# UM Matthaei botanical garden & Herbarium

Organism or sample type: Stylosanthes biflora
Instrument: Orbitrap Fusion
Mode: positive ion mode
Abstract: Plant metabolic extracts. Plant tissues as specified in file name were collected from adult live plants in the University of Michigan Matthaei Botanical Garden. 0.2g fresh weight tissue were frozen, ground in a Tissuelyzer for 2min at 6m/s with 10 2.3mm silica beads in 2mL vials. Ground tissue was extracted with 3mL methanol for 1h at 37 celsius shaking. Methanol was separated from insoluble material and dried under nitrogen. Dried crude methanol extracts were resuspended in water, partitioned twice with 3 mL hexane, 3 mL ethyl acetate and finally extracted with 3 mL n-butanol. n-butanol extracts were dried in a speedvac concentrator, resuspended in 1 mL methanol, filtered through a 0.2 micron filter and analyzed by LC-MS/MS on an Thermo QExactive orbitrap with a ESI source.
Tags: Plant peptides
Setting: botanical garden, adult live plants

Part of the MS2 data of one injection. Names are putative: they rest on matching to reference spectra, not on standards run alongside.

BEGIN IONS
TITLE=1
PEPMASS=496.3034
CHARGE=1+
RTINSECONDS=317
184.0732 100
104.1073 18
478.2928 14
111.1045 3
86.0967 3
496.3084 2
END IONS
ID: [M+H]+ of PC 15:0, C23H46NO8P.
Assigned peaks: 104.1073 = C5H14NO+ | 184.0732 = C5H15NO4P+ | 478.2928 = C23H45NO7P+ (H2O lost) | 496.3084 = C23H47NO8P+ precursor

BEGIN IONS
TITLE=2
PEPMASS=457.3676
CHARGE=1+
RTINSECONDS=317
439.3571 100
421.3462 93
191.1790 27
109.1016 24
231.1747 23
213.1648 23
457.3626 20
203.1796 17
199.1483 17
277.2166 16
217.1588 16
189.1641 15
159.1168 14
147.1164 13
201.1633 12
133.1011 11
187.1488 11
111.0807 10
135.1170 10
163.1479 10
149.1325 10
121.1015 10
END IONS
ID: Composition C30H49O3+; not identified further. Possibly formed in the source.
Assigned peaks: 109.1016 = C8H13+ | 111.0807 = C7H11O+ | 121.1015 = C9H13+ | 133.1011 = C10H13+ | 135.1170 = C10H15+ | 147.1164 = C11H15+ | 149.1325 = C11H17+ | 159.1168 = C12H15+ | 163.1479 = C12H19+ | 187.1488 = C14H19+ | 189.1641 = C14H21+ | 191.1790 = C14H23+ | 199.1483 = C15H19+ | 201.1633 = C15H21+ | 203.1796 = C15H23+ | 213.1648 = C16H21+ | 217.1588 = C15H21O+ | 231.1747 = C16H23O+ | 277.2166 = C18H29O2+ | 421.3462 = C30H45O+ (2 H2O lost) | 439.3571 = C30H47O2+ (H2O lost) | 457.3626 = C30H49O3+ precursor

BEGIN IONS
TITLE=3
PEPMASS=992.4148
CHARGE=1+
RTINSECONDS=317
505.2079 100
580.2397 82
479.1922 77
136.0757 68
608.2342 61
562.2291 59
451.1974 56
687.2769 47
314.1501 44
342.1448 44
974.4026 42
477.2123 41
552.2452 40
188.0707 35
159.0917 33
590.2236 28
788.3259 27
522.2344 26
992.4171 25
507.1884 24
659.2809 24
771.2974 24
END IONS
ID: C50H57N9O13, seen as [M+H]+. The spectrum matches Legumenin, CC(C)C1NC(=O)C2NC(=O)C(Cc3ccc(O)cc3)NC(=O)C3CCCN3C(=O)C3CC(Oc4ccc(cc4)CC(NC1=O)C(=O)NC(C(C)O)C(=O)NC(C(=O)O)Cc1cn2c2ccccc12)C(=O)N3 (MSI level 2).
Assigned peaks: 136.0757 = C8H10NO+ tyrosine immonium | 159.0917 = C10H11N2+ tryptophan immonium | 188.0707 = C11H10NO2+ | 314.1501 = C17H20N3O3+ | 974.4026 = C50H56N9O12+ (H2O lost) | 992.4171 = C50H58N9O13+ precursor

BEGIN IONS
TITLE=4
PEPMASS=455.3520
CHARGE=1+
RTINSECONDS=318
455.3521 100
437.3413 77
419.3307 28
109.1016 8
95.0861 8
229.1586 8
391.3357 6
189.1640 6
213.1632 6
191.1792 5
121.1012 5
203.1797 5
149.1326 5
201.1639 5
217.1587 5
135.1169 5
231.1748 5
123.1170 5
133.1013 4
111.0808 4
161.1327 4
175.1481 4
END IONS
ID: Composition C30H47O3+; not identified further. Possibly formed in the source.
Assigned peaks: 95.0861 = C7H11+ | 109.1016 = C8H13+ | 111.0808 = C7H11O+ | 121.1012 = C9H13+ | 123.1170 = C9H15+ | 133.1013 = C10H13+ | 135.1169 = C10H15+ | 149.1326 = C11H17+ | 161.1327 = C12H17+ | 175.1481 = C13H19+ | 189.1640 = C14H21+ | 191.1792 = C14H23+ | 201.1639 = C15H21+ | 203.1797 = C15H23+ | 213.1632 = C16H21+ | 217.1587 = C15H21O+ | 229.1586 = C16H21O+ | 231.1748 = C16H23O+ | 391.3357 = C29H43+ (CH2O2 + H2O lost) | 419.3307 = C30H43O+ (2 H2O lost) | 437.3413 = C30H45O2+ (H2O lost) | 455.3521 = C30H47O3+ precursor

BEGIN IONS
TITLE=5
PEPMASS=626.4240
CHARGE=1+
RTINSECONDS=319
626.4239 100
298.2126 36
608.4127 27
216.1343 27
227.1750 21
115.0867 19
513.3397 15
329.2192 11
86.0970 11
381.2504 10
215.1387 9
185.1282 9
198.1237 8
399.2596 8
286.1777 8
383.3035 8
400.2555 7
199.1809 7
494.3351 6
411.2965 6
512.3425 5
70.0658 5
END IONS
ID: Ion C30H56N7O7+, likely [M+H]+ of C30H55N7O7; structure open. Likely class: Carboxylic acids and derivatives.
Assigned peaks: 70.0658 = C4H8N+ | 86.0970 = C5H12N+ | 115.0867 = C5H11N2O+ | 185.1282 = C9H17N2O2+ | 198.1237 = C9H16N3O2+ | 199.1809 = C11H23N2O+ | 215.1387 = C10H19N2O3+ | 216.1343 = C9H18N3O3+ | 227.1750 = C12H23N2O2+ | 298.2126 = C15H28N3O3+ | 329.2192 = C15H29N4O4+ | 381.2504 = C19H33N4O4+ | 399.2596 = C19H35N4O5+ | 400.2555 = C18H34N5O5+ | 411.2965 = C21H39N4O4+ | 494.3351 = C25H44N5O5+ | 512.3425 = C25H46N5O6+ | 513.3397 = C24H45N6O6+ | 608.4127 = C30H54N7O6+ (H2O lost) | 626.4239 = C30H56N7O7+ precursor

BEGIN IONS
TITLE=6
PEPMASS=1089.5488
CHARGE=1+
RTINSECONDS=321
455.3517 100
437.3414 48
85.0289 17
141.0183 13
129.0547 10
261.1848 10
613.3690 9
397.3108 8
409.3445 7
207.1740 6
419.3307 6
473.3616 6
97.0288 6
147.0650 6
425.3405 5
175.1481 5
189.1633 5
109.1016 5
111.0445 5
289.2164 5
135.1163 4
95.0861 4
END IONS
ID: Ion C53H85O23+, likely [M+H]+ of C53H84O23; structure open. Likely class: Prenol lipids.
Assigned peaks: 85.0289 = C4H5O2+ | 95.0861 = C7H11+ | 97.0288 = C5H5O2+ | 109.1016 = C8H13+ | 111.0445 = C6H7O2+ | 129.0547 = C6H9O3+ | 135.1163 = C10H15+ | 141.0183 = C6H5O4+ | 147.0650 = C6H11O4+ | 175.1481 = C13H19+ | 189.1633 = C14H21+ | 207.1740 = C14H23O+ | 261.1848 = C17H25O2+ | 289.2164 = C19H29O2+ | 397.3108 = C27H41O2+ | 419.3307 = C30H43O+ | 425.3405 = C29H45O2+ | 437.3414 = C30H45O2+ | 455.3517 = C30H47O3+ | 473.3616 = C30H49O4+

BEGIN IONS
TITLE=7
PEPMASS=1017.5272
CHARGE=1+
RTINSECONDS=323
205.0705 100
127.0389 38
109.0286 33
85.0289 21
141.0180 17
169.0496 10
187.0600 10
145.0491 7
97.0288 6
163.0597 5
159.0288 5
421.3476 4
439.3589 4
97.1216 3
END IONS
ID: Composition C50H81O21+; not identified further.
Assigned peaks: 85.0289 = C4H5O2+ | 97.0288 = C5H5O2+ | 109.0286 = C6H5O2+ | 127.0389 = C6H7O3+ | 141.0180 = C6H5O4+ | 145.0491 = C6H9O4+ | 159.0288 = C6H7O5+ | 163.0597 = C6H11O5+ | 169.0496 = C8H9O4+ | 187.0600 = C8H11O5+ | 205.0705 = C8H13O6+ | 421.3476 = C30H45O+ | 439.3589 = C30H47O2+

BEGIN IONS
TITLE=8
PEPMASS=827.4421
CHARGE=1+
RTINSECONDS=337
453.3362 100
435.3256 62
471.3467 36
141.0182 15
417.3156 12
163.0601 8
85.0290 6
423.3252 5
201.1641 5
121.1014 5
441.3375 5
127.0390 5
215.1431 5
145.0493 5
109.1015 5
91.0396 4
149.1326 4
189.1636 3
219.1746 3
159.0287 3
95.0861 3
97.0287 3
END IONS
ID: Composition C42H67O16+; not identified further.
Assigned peaks: 85.0290 = C4H5O2+ | 91.0396 = C3H7O3+ | 109.1015 = C8H13+ | 121.1014 = C9H13+ | 127.0390 = C6H7O3+ | 141.0182 = C6H5O4+ | 145.0493 = C6H9O4+ | 163.0601 = C6H11O5+ | 201.1641 = C15H21+ | 215.1431 = C15H19O+ | 417.3156 = C30H41O+ | 423.3252 = C29H43O2+ | 435.3256 = C30H43O2+ | 441.3375 = C29H45O3+ | 453.3362 = C30H45O3+ | 471.3467 = C30H47O4+

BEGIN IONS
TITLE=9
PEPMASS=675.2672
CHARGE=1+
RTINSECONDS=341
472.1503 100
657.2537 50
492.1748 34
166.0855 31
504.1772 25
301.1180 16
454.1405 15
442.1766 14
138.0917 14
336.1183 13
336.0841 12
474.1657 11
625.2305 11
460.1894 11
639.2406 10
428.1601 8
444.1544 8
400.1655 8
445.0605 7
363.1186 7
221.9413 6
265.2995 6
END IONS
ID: Ion C35H39N4O10+, likely [M+H]+ of C35H38N4O10; structure open.
Assigned peaks: 138.0917 = C8H12NO+ | 301.1180 = C16H17N2O4+ | 336.1183 = C15H18N3O6+ | 400.1655 = C24H22N3O3+ | 428.1601 = C25H22N3O4+ | 442.1766 = C26H24N3O4+ | 444.1544 = C25H22N3O5+ | 454.1405 = C26H20N3O5+ | 472.1503 = C26H22N3O6+ | 474.1657 = C26H24N3O6+ | 504.1772 = C27H26N3O7+ | 625.2305 = C34H33N4O8+ (CH6O2 lost) | 657.2537 = C35H37N4O9+ (H2O lost)

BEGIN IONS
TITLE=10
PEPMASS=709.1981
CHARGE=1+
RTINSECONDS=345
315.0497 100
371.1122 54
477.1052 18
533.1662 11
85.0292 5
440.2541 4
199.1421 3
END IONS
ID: Ion formula probably C32H37O18+. Likely class: Flavonoids.
Assigned peaks: 85.0292 = C4H5O2+ | 315.0497 = C16H11O7+ | 371.1122 = C20H19O7+ | 477.1052 = C22H21O12+ | 533.1662 = C26H29O12+

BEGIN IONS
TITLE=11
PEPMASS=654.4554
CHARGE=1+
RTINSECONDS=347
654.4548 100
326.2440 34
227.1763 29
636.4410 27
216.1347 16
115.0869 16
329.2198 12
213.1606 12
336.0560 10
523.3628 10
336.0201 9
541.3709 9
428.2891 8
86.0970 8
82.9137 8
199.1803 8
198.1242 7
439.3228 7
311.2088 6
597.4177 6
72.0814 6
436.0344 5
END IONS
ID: Ion C32H60N7O7+, likely [M+H]+ of C32H59N7O7; structure open.
Assigned peaks: 72.0814 = C4H10N+ | 86.0970 = C5H12N+ | 115.0869 = C5H11N2O+ | 198.1242 = C9H16N3O2+ | 199.1803 = C11H23N2O+ | 213.1606 = C11H21N2O2+ | 216.1347 = C9H18N3O3+ | 227.1763 = C12H23N2O2+ | 311.2088 = C15H27N4O3+ | 326.2440 = C17H32N3O3+ | 541.3709 = C26H49N6O6+ | 654.4548 = C32H60N7O7+ precursor

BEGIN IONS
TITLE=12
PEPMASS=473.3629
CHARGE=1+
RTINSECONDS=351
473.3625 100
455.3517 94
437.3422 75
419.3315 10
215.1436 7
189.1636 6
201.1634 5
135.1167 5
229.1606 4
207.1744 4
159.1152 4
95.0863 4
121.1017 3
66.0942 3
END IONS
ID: Composition C30H49O4+; not identified further.
Assigned peaks: 135.1167 = C10H15+ | 189.1636 = C14H21+ | 201.1634 = C15H21+ | 207.1744 = C14H23O+ | 215.1436 = C15H19O+ | 419.3315 = C30H43O+ (3 H2O lost) | 437.3422 = C30H45O2+ (2 H2O lost) | 455.3517 = C30H47O3+ (H2O lost) | 473.3625 = C30H49O4+ precursor

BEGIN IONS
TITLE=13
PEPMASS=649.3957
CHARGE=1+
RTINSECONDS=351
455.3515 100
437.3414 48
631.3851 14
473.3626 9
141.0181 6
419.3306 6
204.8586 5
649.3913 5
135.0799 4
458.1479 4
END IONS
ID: Ion C36H57O10+, likely [M+H]+ of C36H56O10; structure open.
Assigned peaks: 135.0799 = C9H11O+ | 141.0181 = C6H5O4+ | 419.3306 = C30H43O+ | 437.3414 = C30H45O2+ | 455.3515 = C30H47O3+ | 473.3626 = C30H49O4+ | 631.3851 = C36H55O9+ (H2O lost) | 649.3913 = C36H57O10+ precursor

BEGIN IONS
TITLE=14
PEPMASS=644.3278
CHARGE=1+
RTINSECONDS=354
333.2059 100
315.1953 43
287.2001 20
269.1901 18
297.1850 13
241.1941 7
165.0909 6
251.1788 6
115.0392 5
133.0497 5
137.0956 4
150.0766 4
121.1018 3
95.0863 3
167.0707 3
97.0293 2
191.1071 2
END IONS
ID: Ion C31H50NO13+, likely [M+NH4]+ of C31H46O13; structure open. Likely class: Prenol lipids.
Assigned peaks: 115.0392 = C5H7O3+ | 133.0497 = C5H9O4+ | 137.0956 = C9H13O+ | 150.0766 = C5H12NO4+ | 165.0909 = C10H13O2+ | 241.1941 = C18H25+ | 251.1788 = C19H23+ | 269.1901 = C19H25O+ | 287.2001 = C19H27O2+ | 297.1850 = C20H25O2+ | 315.1953 = C20H27O3+ | 333.2059 = C20H29O4+

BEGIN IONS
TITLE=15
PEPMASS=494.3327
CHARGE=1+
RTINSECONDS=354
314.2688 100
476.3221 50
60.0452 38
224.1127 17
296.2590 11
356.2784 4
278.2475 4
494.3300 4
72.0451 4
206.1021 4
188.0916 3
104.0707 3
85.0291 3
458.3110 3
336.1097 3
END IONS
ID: Ion C24H48NO9+, likely [M+H]+ of C24H47NO9; structure open.
Assigned peaks: 60.0452 = C2H6NO+ | 224.1127 = C8H18NO6+ | 296.2590 = C18H34NO2+ | 314.2688 = C18H36NO3+ | 356.2784 = C20H38NO4+ | 476.3221 = C24H46NO8+ (H2O lost) | 494.3300 = C24H48NO9+ precursor

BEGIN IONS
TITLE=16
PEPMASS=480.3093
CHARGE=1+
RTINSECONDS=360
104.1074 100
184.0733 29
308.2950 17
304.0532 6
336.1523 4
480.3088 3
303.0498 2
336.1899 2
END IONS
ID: Ion C23H47NO7P+, likely [M+H]+ of C23H46NO7P; structure open. Likely class: Glycerophospholipids.
Assigned peaks: 104.1074 = C5H14NO+ | 184.0733 = C5H15NO4P+ | 308.2950 = C20H38NO+ | 480.3088 = C23H47NO7P+ precursor

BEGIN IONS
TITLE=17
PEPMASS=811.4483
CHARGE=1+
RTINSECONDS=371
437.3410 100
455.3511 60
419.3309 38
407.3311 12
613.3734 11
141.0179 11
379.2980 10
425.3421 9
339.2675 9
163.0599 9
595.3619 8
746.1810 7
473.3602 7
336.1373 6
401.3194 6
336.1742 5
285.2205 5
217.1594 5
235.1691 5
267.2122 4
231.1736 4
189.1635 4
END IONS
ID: Ion C42H67O15+, likely [M+H]+ of C42H66O15; structure open.
Assigned peaks: 141.0179 = C6H5O4+ | 163.0599 = C6H11O5+ | 189.1635 = C14H21+ | 217.1594 = C15H21O+ | 231.1736 = C16H23O+ | 235.1691 = C15H23O2+ | 267.2122 = C20H27+ | 285.2205 = C20H29O+ | 339.2675 = C24H35O+ | 379.2980 = C27H39O+ | 401.3194 = C30H41+ | 407.3311 = C29H43O+ | 419.3309 = C30H43O+ | 425.3421 = C29H45O2+ | 437.3410 = C30H45O2+ | 455.3511 = C30H47O3+ | 613.3734 = C36H53O8+

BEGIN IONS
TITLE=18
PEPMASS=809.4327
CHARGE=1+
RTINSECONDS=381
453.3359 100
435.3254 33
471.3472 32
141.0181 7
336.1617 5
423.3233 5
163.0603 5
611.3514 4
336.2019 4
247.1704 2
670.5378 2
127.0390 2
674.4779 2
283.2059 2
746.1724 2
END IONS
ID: Composition C42H65O15+; not identified further.
Assigned peaks: 141.0181 = C6H5O4+ | 163.0603 = C6H11O5+ | 435.3254 = C30H43O2+ | 453.3359 = C30H45O3+ | 471.3472 = C30H47O4+
Possible structures for C42H64O15 [M+H]+ (probability): CC12CC(OC1=O)C1(C)CCC3(C)C(=CCC4C5(C)CCC(OC6OC(C(=O)O)C(O)C(O)C6OC6OC(CO)C(O)C(O)C6O)C(C)(CO)C5CCC43C)C1C2 0.26 | CC1(C(=O)O)CCC2(C)CCC3(C)C(=C2C1)C=CC1C2(C)CCC(OC4OC(C(=O)O)C(O)C(O)C4OC4OC(CO)C(O)C(O)C4O)C(C)(CO)C2CCC13C (in silico) 0.07 | not listed 0.67

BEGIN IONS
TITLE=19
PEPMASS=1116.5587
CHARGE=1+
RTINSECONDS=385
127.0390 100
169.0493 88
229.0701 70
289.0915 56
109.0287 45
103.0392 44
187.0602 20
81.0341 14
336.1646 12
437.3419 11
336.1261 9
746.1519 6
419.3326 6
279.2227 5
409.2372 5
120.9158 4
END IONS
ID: Composition C54H86NO23+; not identified further. Another ion of the same compound would help confirm this.
Assigned peaks: 81.0341 = C5H5O+ | 103.0392 = C4H7O3+ | 109.0287 = C6H5O2+ | 127.0390 = C6H7O3+ | 169.0493 = C8H9O4+ | 187.0602 = C8H11O5+ | 229.0701 = C10H13O6+ | 289.0915 = C12H17O8+ | 336.1646 = C14H26NO8+ | 409.2372 = C26H33O4+ | 419.3326 = C30H43O+ | 437.3419 = C30H45O2+

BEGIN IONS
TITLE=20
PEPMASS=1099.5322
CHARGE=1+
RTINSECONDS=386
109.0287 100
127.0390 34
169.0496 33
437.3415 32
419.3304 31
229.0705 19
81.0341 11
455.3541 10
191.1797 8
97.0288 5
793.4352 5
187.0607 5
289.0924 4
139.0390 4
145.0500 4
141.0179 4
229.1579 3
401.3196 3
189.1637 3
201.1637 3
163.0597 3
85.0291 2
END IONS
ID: Composition C54H83O23+; not identified further.
Assigned peaks: 81.0341 = C5H5O+ | 97.0288 = C5H5O2+ | 109.0287 = C6H5O2+ | 127.0390 = C6H7O3+ | 139.0390 = C7H7O3+ | 145.0500 = C6H9O4+ | 169.0496 = C8H9O4+ | 187.0607 = C8H11O5+ | 191.1797 = C14H23+ | 229.0705 = C10H13O6+ | 289.0924 = C12H17O8+ | 419.3304 = C30H43O+ | 437.3415 = C30H45O2+ | 455.3541 = C30H47O3+ | 793.4352 = C42H65O14+

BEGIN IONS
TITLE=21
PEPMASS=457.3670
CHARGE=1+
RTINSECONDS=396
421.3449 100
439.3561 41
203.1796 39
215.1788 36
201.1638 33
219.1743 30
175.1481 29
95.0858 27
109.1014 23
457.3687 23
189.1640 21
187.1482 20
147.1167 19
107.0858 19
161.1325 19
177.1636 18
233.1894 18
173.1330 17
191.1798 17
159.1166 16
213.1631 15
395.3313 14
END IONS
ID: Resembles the [M+H-H2O]+ spectrum of Protopanaxatriol (CC(C)=CCCC(C)(O)C1CCC2(C)C1C(O)CC1C3(C)CCC(O)C(C)(C)C3C(O)CC12C, m/z 459.3833); the precursor differs by -H2. That gives C30H49O3+. The formula is firmer than the structure.
Assigned peaks: 95.0858 = C7H11+ | 107.0858 = C8H11+ | 109.1014 = C8H13+ | 147.1167 = C11H15+ | 159.1166 = C12H15+ | 161.1325 = C12H17+ | 173.1330 = C13H17+ | 175.1481 = C13H19+ | 177.1636 = C13H21+ | 187.1482 = C14H19+ | 189.1640 = C14H21+ | 191.1798 = C14H23+ | 201.1638 = C15H21+ | 203.1796 = C15H23+ | 213.1631 = C16H21+ | 215.1788 = C16H23+ | 219.1743 = C15H23O+ | 421.3449 = C30H45O+ (2 H2O lost) | 439.3561 = C30H47O2+ (H2O lost) | 457.3687 = C30H49O3+ precursor

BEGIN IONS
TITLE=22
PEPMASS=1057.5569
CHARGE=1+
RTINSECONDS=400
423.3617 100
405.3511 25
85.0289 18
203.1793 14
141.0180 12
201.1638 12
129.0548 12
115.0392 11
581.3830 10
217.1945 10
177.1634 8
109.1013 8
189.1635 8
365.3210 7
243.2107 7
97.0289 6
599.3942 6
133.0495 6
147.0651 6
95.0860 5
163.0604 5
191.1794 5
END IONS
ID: Composition C53H85O21+; not identified further.
Assigned peaks: 85.0289 = C4H5O2+ | 95.0860 = C7H11+ | 97.0289 = C5H5O2+ | 109.1013 = C8H13+ | 115.0392 = C5H7O3+ | 129.0548 = C6H9O3+ | 133.0495 = C5H9O4+ | 141.0180 = C6H5O4+ | 147.0651 = C6H11O4+ | 163.0604 = C6H11O5+ | 177.1634 = C13H21+ | 189.1635 = C14H21+ | 191.1794 = C14H23+ | 201.1638 = C15H21+ | 203.1793 = C15H23+ | 217.1945 = C16H25+ | 243.2107 = C18H27+ | 365.3210 = C27H41+ | 405.3511 = C30H45+ | 423.3617 = C30H47O+ | 599.3942 = C36H55O7+

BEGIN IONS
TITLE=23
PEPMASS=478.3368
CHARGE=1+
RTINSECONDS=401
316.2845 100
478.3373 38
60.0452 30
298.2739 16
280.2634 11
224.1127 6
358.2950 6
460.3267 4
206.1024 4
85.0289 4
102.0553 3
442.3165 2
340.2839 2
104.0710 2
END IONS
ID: Composition C24H48NO8+; not identified further. Likely class: Sphingolipids.
Assigned peaks: 60.0452 = C2H6NO+ | 206.1024 = C8H16NO5+ | 224.1127 = C8H18NO6+ | 280.2634 = C18H34NO+ | 298.2739 = C18H36NO2+ | 316.2845 = C18H38NO3+ | 358.2950 = C20H40NO4+ | 460.3267 = C24H46NO7+ (H2O lost) | 478.3373 = C24H48NO8+ precursor

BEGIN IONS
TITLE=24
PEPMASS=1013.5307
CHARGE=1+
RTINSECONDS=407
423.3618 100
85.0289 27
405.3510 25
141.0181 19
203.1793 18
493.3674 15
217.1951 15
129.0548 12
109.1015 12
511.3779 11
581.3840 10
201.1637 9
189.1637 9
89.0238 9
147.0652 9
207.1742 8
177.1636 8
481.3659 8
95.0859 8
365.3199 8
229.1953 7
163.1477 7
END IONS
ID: Composition C51H81O20+; not identified further.
Assigned peaks: 85.0289 = C4H5O2+ | 89.0238 = C3H5O3+ | 95.0859 = C7H11+ | 109.1015 = C8H13+ | 129.0548 = C6H9O3+ | 141.0181 = C6H5O4+ | 147.0652 = C6H11O4+ | 163.1477 = C12H19+ | 177.1636 = C13H21+ | 189.1637 = C14H21+ | 201.1637 = C15H21+ | 203.1793 = C15H23+ | 207.1742 = C14H23O+ | 217.1951 = C16H25+ | 229.1953 = C17H25+ | 365.3199 = C27H41+ | 405.3510 = C30H45+ | 423.3618 = C30H47O+ | 481.3659 = C32H49O3+ | 493.3674 = C33H49O3+ | 511.3779 = C33H51O4+ | 581.3840 = C36H53O6+
Possible structures for C51H80O20 [M+H]+ (probability): CC1OC(OC2C(OC3C(OC4CCC5(C)C(CCC6(C)C5CC=C5C7CC(C)(C)CC(OC=CC(=O)O)C7(C)CCC56C)C4(C)CO)OC(C(=O)O)C(O)C3O)OC(CO)C(O)C2O)C(O)C(O)C1O 0.20 | not listed 0.80

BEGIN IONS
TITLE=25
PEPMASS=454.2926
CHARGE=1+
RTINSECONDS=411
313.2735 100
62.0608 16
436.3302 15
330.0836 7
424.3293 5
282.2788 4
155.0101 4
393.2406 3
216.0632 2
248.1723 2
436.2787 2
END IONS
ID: [M+H]+ of LPE 16:0, C21H44NO7P (rule-based lipid annotation).
Assigned peaks: 62.0608 = C2H8NO+ | 282.2788 = C18H36NO+ | 313.2735 = C19H37O3+
